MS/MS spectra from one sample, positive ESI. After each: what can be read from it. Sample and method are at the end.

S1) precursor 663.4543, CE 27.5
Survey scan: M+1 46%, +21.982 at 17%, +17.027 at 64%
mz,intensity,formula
495.2672,100,C30H40O4P+ loss of C12H24
551.3299,42,C34H48O4P+ loss of C8H16
439.2043,28,C26H32O4P+
555.3248,11,
607.3918,10,C38H56O4P+ loss of C4H8
66.0596,8,
383.1422,5,C22H24O4P+
611.3878,4,
55.0297,4,
Assignment: [M+H]+, C42H63O4P, CC(C)(C)c1ccc(OP(=O)(Oc2ccc(C(C)(C)C)cc2C(C)(C)C)Oc2ccc(C(C)(C)C)cc2C(C)(C)C)c(C(C)(C)C)c1, Tris(2,4-di-tert-butylphenyl)phosphate [level 2]. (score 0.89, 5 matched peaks). Observed at 14.0 min.

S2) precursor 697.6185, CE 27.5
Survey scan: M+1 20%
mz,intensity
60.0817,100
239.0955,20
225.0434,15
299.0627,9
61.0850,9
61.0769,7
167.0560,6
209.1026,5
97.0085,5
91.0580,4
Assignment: Not annotated. Observed at 14.0 min.

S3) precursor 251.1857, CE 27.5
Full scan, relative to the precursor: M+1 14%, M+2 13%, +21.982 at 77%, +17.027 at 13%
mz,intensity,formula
59.0500,100,C3H7O+ loss of C9H20O4
98.9848,60,
101.0967,30,C6H13O+ loss of C6H14O4
117.0915,21,C6H13O2+ loss of C6H14O3
159.0421,14,
89.0604,11,C4H9O2+ loss of C8H18O3
57.0344,7,C3H5O+ loss of C9H22O4
83.0863,7,C6H11+ loss of C6H16O5
153.0701,6,
149.0236,6,
Assignment: Ion C12H27O5+, likely [M+H]+ of C12H26O5; structure open. Estimated probability 0.98. Observed at 13.7 min.
Structure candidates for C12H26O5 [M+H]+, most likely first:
- Tetrapropylene glycol, CC(O)COC(C)COC(C)COC(C)CO 31%
- 1-[2-[2-(2-hydroxypropoxy)propoxy]propoxy]propan-2-ol, CC(O)COCC(C)OCC(C)OCC(C)O 6%
- 3-[3-[3-(3-hydroxypropoxy)propoxy]propoxy]propan-1-ol, OCCCOCCCOCCCOCCCO 5%
- CC(O)COC(C)COCC(C)OCC(C)O 3%
- something else 55%

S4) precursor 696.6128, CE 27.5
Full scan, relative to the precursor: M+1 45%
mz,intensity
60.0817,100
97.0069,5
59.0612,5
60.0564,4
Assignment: No confident match or formula. Observed at 13.9 min.

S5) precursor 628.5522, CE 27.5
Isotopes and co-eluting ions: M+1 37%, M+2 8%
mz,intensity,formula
383.3164,100,C23H43O4+
71.0864,49,C5H11+
495.4401,45,
133.0864,36,
99.0810,35,C6H11O+
89.0604,34,
57.0708,28,C4H9+
355.2848,26,C21H39O4+
109.1017,24,C8H13+
95.0862,24,C7H11+
Assignment: [M+NH4]+ of TG 34:0, C37H70O6 (rule-based lipid annotation). Observed at 13.8 min.

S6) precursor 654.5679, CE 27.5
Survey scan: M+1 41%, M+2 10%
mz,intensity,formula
381.3008,100,C23H41O4+
521.4579,81,C33H61O4+ loss of C6H15NO2
411.3479,63,C25H47O4+
99.0811,56,C6H11O+
71.0864,52,C5H11+
409.3322,31,C25H45O4+
95.0862,29,C7H11+
109.1018,28,C8H13+
383.3164,24,C23H43O4+
83.0863,21,C6H11+
Assignment: [M+NH4]+ of TG 36:1, C39H72O6 (rule-based lipid annotation). Sum composition; the individual chains are not resolved. Observed at 13.7 min.

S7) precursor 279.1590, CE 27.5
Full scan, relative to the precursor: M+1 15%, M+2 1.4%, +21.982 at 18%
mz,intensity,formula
149.0237,100,C8H5O3+ loss of C8H18O
209.0813,20,C11H13O4+ loss of C5H10
57.0708,19,C4H9+
191.0707,16,C11H11O3+ loss of C5H12O
167.0342,6,C8H7O4+ loss of C8H16
Assignment: Ion C16H23O4+, likely [M+H]+ of C16H22O4; structure open. Likely class: Benzene and substituted derivatives. Estimated probability 0.96. Observed at 13.9 min.
Structure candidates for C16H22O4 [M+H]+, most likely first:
- 2-O-pentan-2-yl 1-O-propyl benzene-1,2-dicarboxylate, CCCOC(=O)c1ccccc1C(=O)OC(C)CCC 6%
- Dibutyl phthalate, CCCCOC(=O)c1ccccc1C(=O)OCCCC 4%
- Diisobutyl phthalate, CC(C)COC(=O)c1ccccc1C(=O)OCC(C)C 3%
- something else 87%

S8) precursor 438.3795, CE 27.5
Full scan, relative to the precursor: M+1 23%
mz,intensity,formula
133.0862,100,
89.0604,93,
239.1494,60,C10H23O6+ loss of C13H29N
97.0077,17,
177.1124,12,
149.1176,11,C7H17O3+
80.9486,10,
90.9773,10,
107.9673,9,
216.9230,8,
Assignment: Ion C23H52NO6+, likely [M+NH4]+ of C23H48O6; structure open. Estimated probability 0.90. Observed at 13.8 min.
Structure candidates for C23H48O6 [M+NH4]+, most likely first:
- 2-[2-[2-[2-(2-tridecoxyethoxy)ethoxy]ethoxy]ethoxy]ethanol, CCCCCCCCCCCCCOCCOCCOCCOCCOCCO 30%
- CCCCCCCCCCCC(C)OCCOCCOCCOCCOCCO (in silico) 7%
- something else 63%

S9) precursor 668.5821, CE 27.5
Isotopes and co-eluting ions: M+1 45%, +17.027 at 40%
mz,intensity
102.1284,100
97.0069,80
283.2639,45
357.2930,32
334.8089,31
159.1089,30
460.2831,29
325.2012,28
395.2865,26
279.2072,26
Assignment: No confident match or formula. Observed at 13.9 min.

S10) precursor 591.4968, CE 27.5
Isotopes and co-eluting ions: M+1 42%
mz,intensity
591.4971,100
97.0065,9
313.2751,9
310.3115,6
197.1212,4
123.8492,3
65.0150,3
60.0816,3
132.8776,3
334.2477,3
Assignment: Unknown. Observed at 13.6 min.

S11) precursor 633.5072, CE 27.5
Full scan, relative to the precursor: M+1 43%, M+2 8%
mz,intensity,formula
633.5079,100,C37H70NaO6+ precursor
355.2850,35,C21H39O4+
523.4736,31,
377.2669,22,C21H38NaO4+
383.3164,20,C23H43O4+
545.4553,13,C33H62NaO4+ loss of C4H8O2
405.2989,12,C23H42NaO4+
71.0499,10,C4H7O+
66.0252,9,
95.0862,9,C7H11+
Assignment: Ion C37H70NaO6+, likely [M+Na]+ of C37H70O6; structure open. Likely class: Glycerolipids. Estimated probability 0.99. Observed at 14.0 min.

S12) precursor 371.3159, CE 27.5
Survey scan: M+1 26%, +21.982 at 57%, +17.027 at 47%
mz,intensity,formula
147.0655,100,C6H11O4+
129.0549,90,C6H9O3+
111.0445,50,C6H7O2+
101.0602,38,C5H9O2+
71.0863,30,C5H11+
171.1020,26,
57.0708,22,C4H9+
91.0580,15,
285.0102,13,
97.0070,12,
Assignment: C22H42O4, [M+H]+: Di(2-ethylhexyl) adipate or an isomer (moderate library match). CCCCC(CC)COC(=O)CCCCC(=O)OCC(CC)CCCC. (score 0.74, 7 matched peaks). Observed at 13.8 min.

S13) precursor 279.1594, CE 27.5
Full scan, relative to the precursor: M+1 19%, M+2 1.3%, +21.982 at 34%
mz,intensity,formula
149.0237,100,C8H5O3+ loss of C8H18O
57.0708,19,C4H9+
209.0813,19,C11H13O4+ loss of C5H10
191.0707,15,C11H11O3+ loss of C5H12O
167.0343,5,C8H7O4+ loss of C8H16
Assignment: Ion C16H23O4+, likely [M+H]+ of C16H22O4; structure open. Likely class: Benzene and substituted derivatives. Estimated probability 0.96. Observed at 13.7 min.
Structure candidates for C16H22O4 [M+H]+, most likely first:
- 2-O-pentan-2-yl 1-O-propyl benzene-1,2-dicarboxylate, CCCOC(=O)c1ccccc1C(=O)OC(C)CCC 6%
- Dibutyl phthalate, CCCCOC(=O)c1ccccc1C(=O)OCCCC 4%
- Diisobutyl phthalate, CC(C)COC(=O)c1ccccc1C(=O)OCC(C)C 3%
- something else 87%

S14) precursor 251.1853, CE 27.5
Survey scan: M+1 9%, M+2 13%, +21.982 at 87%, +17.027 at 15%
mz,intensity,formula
59.0500,100,C3H7O+ loss of C9H20O4
98.9848,55,
101.0967,30,C6H13O+ loss of C6H14O4
117.0915,21,C6H13O2+ loss of C6H14O3
159.0420,15,
57.0344,9,C3H5O+ loss of C9H22O4
89.0604,9,C4H9O2+ loss of C8H18O3
153.0703,8,
97.0074,7,
83.0863,5,C6H11+ loss of C6H16O5
Assignment: Ion C12H27O5+, likely [M+H]+ of C12H26O5; structure open. Likely class: Organooxygen compounds. Estimated probability 0.98. Observed at 13.9 min.
Structure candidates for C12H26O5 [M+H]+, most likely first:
- Tetrapropylene glycol, CC(O)COC(C)COC(C)COC(C)CO 31%
- 1-[2-[2-(2-hydroxypropoxy)propoxy]propoxy]propan-2-ol, CC(O)COCC(C)OCC(C)OCC(C)O 6%
- 3-[3-[3-(3-hydroxypropoxy)propoxy]propoxy]propan-1-ol, OCCCOCCCOCCCOCCCO 5%
- CC(O)COC(C)COCC(C)OCC(C)O 3%
- something else 55%

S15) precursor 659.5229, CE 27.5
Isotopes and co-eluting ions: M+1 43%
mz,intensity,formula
659.5236,100,C39H72NaO6+ precursor
521.4578,23,
381.3006,20,C23H41O4+
543.4396,17,C33H60NaO4+ loss of C6H12O2
403.2829,16,C23H40NaO4+
411.3478,11,C25H47O4+
99.0810,9,C6H11O+
71.0863,9,C5H11+
433.3298,8,C25H46NaO4+
409.3320,7,
Assignment: Ion C39H72NaO6+, likely [M+Na]+ of C39H72O6; structure open. Estimated probability 0.99. Observed at 13.7 min.

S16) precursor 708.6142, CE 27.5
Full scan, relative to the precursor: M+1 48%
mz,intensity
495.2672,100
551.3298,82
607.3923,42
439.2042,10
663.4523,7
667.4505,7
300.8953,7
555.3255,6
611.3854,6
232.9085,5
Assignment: Unknown. Observed at 13.7 min.

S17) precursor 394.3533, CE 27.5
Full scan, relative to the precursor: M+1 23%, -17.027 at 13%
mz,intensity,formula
89.0604,100,
195.1232,99,C8H19O5+ loss of C13H29N
133.0864,75,
97.0072,28,
107.0708,19,C4H11O3+
151.0970,15,C6H15O4+
394.3480,12,
57.0707,11,C4H9+
377.2632,9,
71.0864,9,C5H11+
Assignment: Ion C21H48NO5+, likely [M+NH4]+ of C21H44O5; structure open. Likely class: Organooxygen compounds. Estimated probability 0.95. Observed at 13.7 min.
Structure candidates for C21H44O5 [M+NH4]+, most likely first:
- 2-[2-[2-(2-tridecoxyethoxy)ethoxy]ethoxy]ethanol, CCCCCCCCCCCCCOCCOCCOCCOCCO 13%
- 2-[2-[2-(2-tridecan-7-yloxyethoxy)ethoxy]ethoxy]ethanol, CCCCCCC(CCCCCC)OCCOCCOCCOCCO 6%
- CCCCCCCCCCCC(C)OCCOCCOCCOCCO (in silico) 4%
- something else 77%

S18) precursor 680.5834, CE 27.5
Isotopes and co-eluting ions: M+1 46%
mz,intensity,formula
409.3321,100,C25H45O4+
547.4733,37,C35H63O4+ loss of C6H15NO2
99.0810,26,C6H11O+
71.0863,20,C5H11+
237.2217,18,C16H29O+
81.0706,14,C6H9+
121.1016,13,C9H13+
135.1171,12,C10H15+
95.0861,10,C7H11+
83.0862,10,C6H11+
Assignment: Lipid: TG 38:2 (C41H74O6, [M+NH4]+). Sum composition; the individual chains are not resolved. Observed at 13.6 min.

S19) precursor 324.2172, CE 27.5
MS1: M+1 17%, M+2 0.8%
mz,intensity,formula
149.0237,100,C8H5O3+ loss of C10H25NO
97.0061,45,
101.0603,36,C5H9O2+
57.0708,36,C4H9+
89.0605,33,
101.0968,30,C6H13O+
191.0704,23,
209.0813,22,C11H13O4+ loss of C7H17N
115.0761,22,C6H11O2+
145.1228,21,C8H17O2+ loss of C10H13NO2
Assignment: The ion is C18H30NO4+. Estimated probability 0.93. Observed at 13.6 min.
Structure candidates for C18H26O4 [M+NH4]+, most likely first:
- 2-O-heptyl 1-O-propyl benzene-1,2-dicarboxylate, CCCCCCCOC(=O)c1ccccc1C(=O)OCCC 11%
- 4-O-heptyl 1-O-propyl benzene-1,4-dicarboxylate, CCCCCCCOC(=O)c1ccc(C(=O)OCCC)cc1 5%
- CCCOC(=O)c1ccccc1C(=O)OC(C(C)C)C(C)C 4%
- something else 80%

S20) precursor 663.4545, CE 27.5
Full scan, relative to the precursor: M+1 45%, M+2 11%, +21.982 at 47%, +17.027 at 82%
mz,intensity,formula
495.2670,100,C30H40O4P+ loss of C12H24
551.3298,40,C34H48O4P+ loss of C8H16
439.2044,26,C26H32O4P+
607.3922,9,C38H56O4P+ loss of C4H8
555.3242,8,
611.3859,6,
55.0297,4,
383.1405,4,
Assignment: [M+H]+, C42H63O4P, CC(C)(C)c1ccc(OP(=O)(Oc2ccc(C(C)(C)C)cc2C(C)(C)C)Oc2ccc(C(C)(C)C)cc2C(C)(C)C)c(C(C)(C)C)c1, Tris(2,4-di-tert-butylphenyl)phosphate [level 2]. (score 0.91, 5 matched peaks). Observed at 13.8 min.

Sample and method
Organism: Homo sapiens
MS platform: Thermo Q Exactive Orbitrap
Preparation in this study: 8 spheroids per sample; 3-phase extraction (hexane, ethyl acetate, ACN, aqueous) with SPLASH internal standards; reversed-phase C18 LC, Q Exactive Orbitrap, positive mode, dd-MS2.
Run details: treatment: adipogenic differentiation cocktail; time: day 19; method: hexane phase; reversed phase C18; positive mode; material: Adipocyte spheroids; extract: hexane phase; strain: TERT-hWA
Title: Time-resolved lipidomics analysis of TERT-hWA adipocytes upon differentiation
